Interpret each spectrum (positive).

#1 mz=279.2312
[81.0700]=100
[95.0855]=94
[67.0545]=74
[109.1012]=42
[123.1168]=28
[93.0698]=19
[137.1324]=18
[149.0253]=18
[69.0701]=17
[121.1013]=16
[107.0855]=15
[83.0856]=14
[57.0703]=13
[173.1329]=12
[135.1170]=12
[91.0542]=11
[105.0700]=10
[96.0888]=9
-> Ion formula C18H31O2+; adduct and structure open. Likely class: Fatty Acyls. It comes off at 4.4 min.
Annotated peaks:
  57.0703: C4H9+
  67.0545: C5H7+
  69.0701: C5H9+
  81.0700: C6H9+
  83.0856: C6H11+
  91.0542: C7H7+
  93.0698: C7H9+
  95.0855: C7H11+
  105.0700: C8H9+
  107.0855: C8H11+
  109.1012: C8H13+
  121.1013: C9H13+
  123.1168: C9H15+
  135.1170: C10H15+
  137.1324: C10H17+

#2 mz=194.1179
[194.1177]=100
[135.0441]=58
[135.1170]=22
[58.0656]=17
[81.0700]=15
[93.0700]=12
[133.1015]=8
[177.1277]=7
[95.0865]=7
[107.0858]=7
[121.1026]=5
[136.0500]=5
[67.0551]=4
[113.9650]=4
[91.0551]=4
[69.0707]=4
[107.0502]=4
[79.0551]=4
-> Ion formula C11H16NO2+; adduct and structure open. It comes off at 4.5 min.
Candidates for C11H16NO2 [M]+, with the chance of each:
  (4-carboxyphenyl)methyl-trimethylazanium, C[N+](C)(C)Cc1ccc(C(=O)O)cc1 0.30
  not listed 0.70
Annotated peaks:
  58.0656: C3H8N+
  67.0551: C5H7+
  69.0707: C5H9+
  79.0551: C6H7+
  81.0700: C6H9+
  91.0551: C7H7+
  93.0700: C7H9+
  95.0865: C7H11+ loss of C4H5NO2
  107.0502: C7H7O+ loss of C4H9NO
  107.0858: C8H11+ loss of C3H5NO2
  133.1015: C10H13+ loss of CH3NO2
  135.0441: C8H7O2+ loss of C3H9N
  135.1170: C10H15+ loss of CHNO2
  194.1177: C11H16NO2+ (precursor)

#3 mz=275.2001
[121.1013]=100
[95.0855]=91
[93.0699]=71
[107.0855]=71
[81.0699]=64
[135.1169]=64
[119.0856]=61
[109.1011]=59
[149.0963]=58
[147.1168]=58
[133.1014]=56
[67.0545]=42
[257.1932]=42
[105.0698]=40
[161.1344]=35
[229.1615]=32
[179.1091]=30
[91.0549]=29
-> Formula only (level 4): ion C18H27O2+; adduct uncertain. It comes off at 4.6 min.
Annotated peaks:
  67.0545: C5H7+
  81.0699: C6H9+
  91.0549: C7H7+
  93.0699: C7H9+
  95.0855: C7H11+
  105.0698: C8H9+
  107.0855: C8H11+
  109.1011: C8H13+
  119.0856: C9H11+
  121.1013: C9H13+
  133.1014: C10H13+
  135.1169: C10H15+
  147.1168: C11H15+
  149.0963: C10H13O+

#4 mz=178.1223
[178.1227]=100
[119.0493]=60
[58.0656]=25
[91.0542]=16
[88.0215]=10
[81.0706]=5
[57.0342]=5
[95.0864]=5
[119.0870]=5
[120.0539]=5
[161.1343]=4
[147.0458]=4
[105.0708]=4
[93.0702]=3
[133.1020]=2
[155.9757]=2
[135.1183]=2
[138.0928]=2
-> Ion formula C11H16NO+; adduct and structure open. It comes off at 4.6 min.
Candidates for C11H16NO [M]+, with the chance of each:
  (3-formylphenyl)methyl-trimethylazanium, C[N+](C)(C)Cc1cccc(C=O)c1 0.27
  (2-formylphenyl)methyl-trimethylazanium, C[N+](C)(C)Cc1ccccc1C=O 0.27
  trimethyl(phenacyl)azanium, C[N+](C)(C)CC(=O)c1ccccc1 0.16
  (4-formylphenyl)methyl-trimethylazanium, C[N+](C)(C)Cc1ccc(C=O)cc1 0.04
  not listed 0.26
Annotated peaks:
  57.0342: C3H5O+
  58.0656: C3H8N+
  81.0706: C6H9+ loss of C5H7NO
  91.0542: C7H7+ loss of C4H9NO
  93.0702: C7H9+ loss of C4H7NO
  95.0864: C7H11+ loss of C4H5NO
  105.0708: C8H9+ loss of C3H7NO
  119.0493: C8H7O+ loss of C3H9N
  178.1227: C11H16NO+ (precursor)

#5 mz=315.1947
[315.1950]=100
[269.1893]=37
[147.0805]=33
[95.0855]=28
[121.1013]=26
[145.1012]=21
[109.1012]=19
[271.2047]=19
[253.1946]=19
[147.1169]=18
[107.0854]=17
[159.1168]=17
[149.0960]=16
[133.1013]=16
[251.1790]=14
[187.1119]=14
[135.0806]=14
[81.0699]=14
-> Ion formula C20H27O3+; adduct and structure open. It comes off at 4.7 min.
Annotated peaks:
  81.0699: C6H9+
  95.0855: C7H11+
  107.0854: C8H11+
  109.1012: C8H13+
  121.1013: C9H13+
  133.1013: C10H13+
  135.0806: C9H11O+
  145.1012: C11H13+
  147.0805: C10H11O+
  147.1169: C11H15+
  149.0960: C10H13O+
  159.1168: C12H15+
  187.1119: C13H15O+
  251.1790: C19H23+ loss of CH2O2 + H2O
  253.1946: C19H25+ loss of CH2O3
  269.1893: C19H25O+ loss of CH2O2
  271.2047: C19H27O+ loss of CO2
  315.1950: C20H27O3+ (precursor)

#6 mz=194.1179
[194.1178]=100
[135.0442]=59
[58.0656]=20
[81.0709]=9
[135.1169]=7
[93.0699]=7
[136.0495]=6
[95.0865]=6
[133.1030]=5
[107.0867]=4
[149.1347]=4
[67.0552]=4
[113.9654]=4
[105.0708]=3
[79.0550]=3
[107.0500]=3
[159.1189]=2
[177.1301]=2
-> Ion formula C11H16NO2+; adduct and structure open. It comes off at 4.7 min.
Candidates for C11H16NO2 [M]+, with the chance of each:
  (4-carboxyphenyl)methyl-trimethylazanium, C[N+](C)(C)Cc1ccc(C(=O)O)cc1 0.30
  not listed 0.70
Annotated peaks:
  58.0656: C3H8N+
  67.0552: C5H7+
  79.0550: C6H7+
  81.0709: C6H9+
  93.0699: C7H9+
  95.0865: C7H11+ loss of C4H5NO2
  105.0708: C8H9+ loss of C3H7NO2
  107.0500: C7H7O+ loss of C4H9NO
  107.0867: C8H11+ loss of C3H5NO2
  135.0442: C8H7O2+ loss of C3H9N
  135.1169: C10H15+ loss of CHNO2
  194.1178: C11H16NO2+ (precursor)

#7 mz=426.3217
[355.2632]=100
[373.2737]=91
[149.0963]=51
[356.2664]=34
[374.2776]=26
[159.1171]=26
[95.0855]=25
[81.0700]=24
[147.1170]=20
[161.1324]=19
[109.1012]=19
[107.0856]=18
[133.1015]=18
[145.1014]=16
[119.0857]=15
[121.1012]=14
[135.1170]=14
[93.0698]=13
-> Tentative: cholic acid (C24H40O5, [M+NH4]+), CC(CCC(=O)O)C1CCC2C3C(O)CC4CC(O)CCC4(C)C3CC(O)C12C, or a close isomer. Belongs to Lipids and lipid-like molecules / Steroids and steroid derivatives. It comes off at 4.7 min.
Annotated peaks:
  81.0700: C6H9+
  93.0698: C7H9+
  95.0855: C7H11+
  107.0856: C8H11+
  109.1012: C8H13+
  119.0857: C9H11+
  121.1012: C9H13+
  133.1015: C10H13+
  135.1170: C10H15+
  145.1014: C11H13+
  147.1170: C11H15+
  159.1171: C12H15+
  161.1324: C12H17+
  355.2632: C24H35O2+ loss of H9NO3
  373.2737: C24H37O3+ loss of 2 H2O + NH3

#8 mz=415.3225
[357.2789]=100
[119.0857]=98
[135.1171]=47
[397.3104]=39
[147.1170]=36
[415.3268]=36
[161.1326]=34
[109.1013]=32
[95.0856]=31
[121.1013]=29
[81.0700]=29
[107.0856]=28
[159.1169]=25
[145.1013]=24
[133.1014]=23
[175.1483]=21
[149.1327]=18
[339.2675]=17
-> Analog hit: Methyl Deoxycholate | COC(=O)CCC(C)C1CCC2C3CCC4CC(O)CCC4(C)C3CC(O)C12C | [M+H-H2O]+ | delta +26.0157 | +C2H2. Ion formula C27H43O3+. Treat the relationship as a lead only. It comes off at 4.7 min.
Annotated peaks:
  81.0700: C6H9+
  95.0856: C7H11+
  107.0856: C8H11+
  109.1013: C8H13+
  119.0857: C9H11+
  121.1013: C9H13+
  133.1014: C10H13+
  135.1171: C10H15+
  145.1013: C11H13+
  147.1170: C11H15+
  149.1327: C11H17+
  159.1169: C12H15+
  161.1326: C12H17+
  175.1483: C13H19+
  339.2675: C24H35O+ loss of C3H8O2
  357.2789: C24H37O2+ loss of C3H6O
  397.3104: C27H41O2+ loss of H2O

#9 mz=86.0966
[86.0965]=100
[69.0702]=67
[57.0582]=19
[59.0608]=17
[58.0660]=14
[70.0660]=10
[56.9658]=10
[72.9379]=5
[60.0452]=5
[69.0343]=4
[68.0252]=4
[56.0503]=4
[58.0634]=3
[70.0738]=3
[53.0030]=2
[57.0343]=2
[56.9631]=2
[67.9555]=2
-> Ion formula C5H12N+; adduct and structure open. Possibly formed in the source. It comes off at 4.7 min.
Annotated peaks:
  56.0503: C3H6N+ loss of C2H6
  58.0660: C3H8N+ loss of C2H4
  69.0702: C5H9+ loss of NH3
  70.0660: C4H8N+ loss of CH4
  86.0965: C5H12N+ (precursor)

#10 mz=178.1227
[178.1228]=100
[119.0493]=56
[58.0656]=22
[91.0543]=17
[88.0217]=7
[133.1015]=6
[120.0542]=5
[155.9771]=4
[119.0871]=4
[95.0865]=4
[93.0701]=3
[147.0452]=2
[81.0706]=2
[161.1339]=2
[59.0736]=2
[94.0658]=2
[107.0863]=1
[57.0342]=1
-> Ion formula C11H16NO+; adduct and structure open. It comes off at 4.8 min.
Candidates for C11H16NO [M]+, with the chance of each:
  (3-formylphenyl)methyl-trimethylazanium, C[N+](C)(C)Cc1cccc(C=O)c1 0.28
  (2-formylphenyl)methyl-trimethylazanium, C[N+](C)(C)Cc1ccccc1C=O 0.27
  trimethyl(phenacyl)azanium, C[N+](C)(C)CC(=O)c1ccccc1 0.16
  (4-formylphenyl)methyl-trimethylazanium, C[N+](C)(C)Cc1ccc(C=O)cc1 0.04
  not listed 0.25
Annotated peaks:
  58.0656: C3H8N+
  91.0543: C7H7+ loss of C4H9NO
  93.0701: C7H9+ loss of C4H7NO
  95.0865: C7H11+ loss of C4H5NO
  119.0493: C8H7O+ loss of C3H9N
  133.1015: C10H13+ loss of CH3NO
  178.1228: C11H16NO+ (precursor)

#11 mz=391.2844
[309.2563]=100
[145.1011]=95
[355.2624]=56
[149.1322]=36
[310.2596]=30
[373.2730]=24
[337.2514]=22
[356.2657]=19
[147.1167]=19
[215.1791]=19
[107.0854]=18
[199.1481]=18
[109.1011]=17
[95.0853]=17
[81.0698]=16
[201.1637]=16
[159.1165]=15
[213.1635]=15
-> [M+H]+ of 12-Ketolithocholic acid (C24H38O4); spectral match. CC(CCC(=O)O)C1CCC2C3CCC4CC(O)CCC4(C)C3CC(=O)C12C. It comes off at 4.8 min.
Annotated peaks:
  81.0698: C6H9+
  95.0853: C7H11+
  107.0854: C8H11+
  109.1011: C8H13+
  145.1011: C11H13+
  147.1167: C11H15+
  149.1322: C11H17+
  159.1165: C12H15+
  199.1481: C15H19+
  201.1637: C15H21+
  213.1635: C16H21+
  215.1791: C16H23+
  309.2563: C23H33+ loss of CH6O4
  337.2514: C24H33O+ loss of 3 H2O
  355.2624: C24H35O2+ loss of 2 H2O
  373.2730: C24H37O3+ loss of H2O

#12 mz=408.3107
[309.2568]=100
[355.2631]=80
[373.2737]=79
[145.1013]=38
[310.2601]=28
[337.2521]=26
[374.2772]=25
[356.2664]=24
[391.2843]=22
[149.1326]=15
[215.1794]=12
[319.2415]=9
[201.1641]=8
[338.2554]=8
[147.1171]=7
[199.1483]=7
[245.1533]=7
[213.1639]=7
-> Formula C24H38O4, ion [M+NH4]+. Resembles 12-Ketolithocholic acid (CC(CCC(=O)O)C1CCC2C3CCC4CC(O)CCC4(C)C3CC(=O)C12C) but not peak for peak; possibly an isomer. (Lipids and lipid-like molecules / Steroids and steroid derivatives). It comes off at 4.8 min.
Annotated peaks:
  145.1013: C11H13+
  147.1171: C11H15+
  149.1326: C11H17+
  199.1483: C15H19+
  201.1641: C15H21+
  213.1639: C16H21+
  215.1794: C16H23+
  309.2568: C23H33+ loss of CH9NO4
  337.2521: C24H33O+ loss of H9NO3
  355.2631: C24H35O2+ loss of 2 H2O + NH3
  373.2737: C24H37O3+ loss of H2O + NH3
  391.2843: C24H39O4+ loss of NH3

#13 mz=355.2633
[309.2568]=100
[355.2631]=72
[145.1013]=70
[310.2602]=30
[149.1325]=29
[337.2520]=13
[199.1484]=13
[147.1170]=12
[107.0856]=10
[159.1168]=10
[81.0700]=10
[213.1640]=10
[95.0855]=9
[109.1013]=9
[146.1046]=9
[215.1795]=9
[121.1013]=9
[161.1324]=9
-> Ion formula C24H35O2+; adduct and structure open. Likely class: Steroids and steroid derivatives. Possibly formed in the source. It comes off at 4.8 min.
Annotated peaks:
  81.0700: C6H9+
  95.0855: C7H11+
  107.0856: C8H11+
  109.1013: C8H13+
  121.1013: C9H13+
  145.1013: C11H13+
  147.1170: C11H15+
  149.1325: C11H17+
  159.1168: C12H15+
  161.1324: C12H17+
  199.1484: C15H19+
  213.1640: C16H21+
  215.1795: C16H23+
  309.2568: C23H33+ loss of CH2O2
  337.2520: C24H33O+ loss of H2O
  355.2631: C24H35O2+ (precursor)

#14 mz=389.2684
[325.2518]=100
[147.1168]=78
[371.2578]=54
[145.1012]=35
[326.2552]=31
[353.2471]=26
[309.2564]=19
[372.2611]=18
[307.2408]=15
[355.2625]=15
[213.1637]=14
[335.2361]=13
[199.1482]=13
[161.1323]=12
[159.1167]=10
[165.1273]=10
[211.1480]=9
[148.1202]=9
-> Ion formula C24H37O4+; adduct and structure open. Likely class: Steroids and steroid derivatives. It comes off at 4.9 min.
Annotated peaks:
  145.1012: C11H13+
  147.1168: C11H15+
  159.1167: C12H15+
  161.1323: C12H17+
  165.1273: C11H17O+
  199.1482: C15H19+
  211.1480: C16H19+
  213.1637: C16H21+
  307.2408: C23H31+ loss of CH6O4
  309.2564: C23H33+ loss of CH4O4
  325.2518: C23H33O+ loss of CH2O2 + H2O
  335.2361: C24H31O+ loss of 3 H2O
  353.2471: C24H33O2+ loss of 2 H2O
  371.2578: C24H35O3+ loss of H2O

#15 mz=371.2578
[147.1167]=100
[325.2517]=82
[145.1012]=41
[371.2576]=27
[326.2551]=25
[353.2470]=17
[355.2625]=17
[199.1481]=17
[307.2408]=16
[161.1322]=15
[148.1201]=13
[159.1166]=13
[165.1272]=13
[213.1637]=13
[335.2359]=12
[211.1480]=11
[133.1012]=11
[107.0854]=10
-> Ion formula C24H35O3+; adduct and structure open. Likely class: Steroids and steroid derivatives. It comes off at 4.9 min.
Annotated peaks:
  107.0854: C8H11+
  133.1012: C10H13+
  145.1012: C11H13+
  147.1167: C11H15+
  159.1166: C12H15+
  161.1322: C12H17+
  165.1272: C11H17O+
  199.1481: C15H19+
  211.1480: C16H19+
  213.1637: C16H21+
  307.2408: C23H31+ loss of CH2O2 + H2O
  325.2517: C23H33O+ loss of CH2O2
  335.2359: C24H31O+ loss of 2 H2O
  353.2470: C24H33O2+ loss of H2O
  371.2576: C24H35O3+ (precursor)

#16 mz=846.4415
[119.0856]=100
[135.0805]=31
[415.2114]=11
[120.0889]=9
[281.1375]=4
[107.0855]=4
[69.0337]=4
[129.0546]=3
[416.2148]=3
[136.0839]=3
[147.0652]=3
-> Unassigned. It comes off at 4.9 min.

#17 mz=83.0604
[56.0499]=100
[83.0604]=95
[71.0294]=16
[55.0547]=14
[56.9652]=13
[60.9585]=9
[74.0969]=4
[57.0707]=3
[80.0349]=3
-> Ion C4H7N2+, likely [M+H]+ of C4H6N2; structure open. It comes off at 4.9 min.
Candidates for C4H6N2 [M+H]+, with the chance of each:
  Fomepizole, Cc1cn[nH]c1 0.48
  4-methylimidazole, Cc1cnc[nH]1 0.06
  not listed 0.46
Annotated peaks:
  56.0499: C3H6N+ loss of HCN
  83.0604: C4H7N2+ (precursor)

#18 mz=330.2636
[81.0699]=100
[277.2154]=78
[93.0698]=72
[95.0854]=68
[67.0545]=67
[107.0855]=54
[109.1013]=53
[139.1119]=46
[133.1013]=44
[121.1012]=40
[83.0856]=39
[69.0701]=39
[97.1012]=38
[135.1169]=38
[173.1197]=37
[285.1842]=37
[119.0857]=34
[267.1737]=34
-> Ion formula C18H36NO4+; adduct and structure open. It comes off at 5.0 min.
Annotated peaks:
  67.0545: C5H7+
  69.0701: C5H9+
  81.0699: C6H9+
  83.0856: C6H11+
  93.0698: C7H9+
  95.0854: C7H11+
  97.1012: C7H13+
  107.0855: C8H11+
  109.1013: C8H13+
  119.0857: C9H11+
  121.1012: C9H13+
  133.1013: C10H13+
  135.1169: C10H15+
  139.1119: C9H15O+
  277.2154: C18H29O2+ loss of 2 H2O + NH3

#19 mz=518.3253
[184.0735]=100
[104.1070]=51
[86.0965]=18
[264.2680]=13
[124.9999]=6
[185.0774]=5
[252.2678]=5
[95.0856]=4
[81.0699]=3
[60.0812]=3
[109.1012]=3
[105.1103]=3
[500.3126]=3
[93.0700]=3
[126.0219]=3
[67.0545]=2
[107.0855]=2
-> Level 3: LPC 18:3 | C26H48NO7P | [M+H]+. Double-bond position and branching are not determined. It comes off at 5.0 min.
Annotated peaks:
  86.0965: C5H12N+
  95.0856: C7H11+
  104.1070: C5H14NO+
  124.9999: C2H6O4P+
  184.0735: C5H15NO4P+
  252.2678: C17H34N+
  264.2680: C18H34N+

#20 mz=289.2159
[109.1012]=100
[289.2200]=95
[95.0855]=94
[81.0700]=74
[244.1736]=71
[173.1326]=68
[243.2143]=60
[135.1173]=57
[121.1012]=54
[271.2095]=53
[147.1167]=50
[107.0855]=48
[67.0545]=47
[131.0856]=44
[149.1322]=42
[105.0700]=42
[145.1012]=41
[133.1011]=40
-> Unknown. It comes off at 5.0 min.

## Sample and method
Species: Mus musculus
Instrument: Q-Exactive
Preparation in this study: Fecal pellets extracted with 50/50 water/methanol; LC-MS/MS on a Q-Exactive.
Medium: high-fat diet
Latitude and longitude as deposited: 32.84 N, 117.26 W
Material: feces
Setting: On counter
Cage: 3
Genotype: LDLR knockout
Time: collection 13
Treatment: room air control
Extract: 50/50 water/methanol
Dose: 8 weeks
Project: Mouse Fecal Metabolites
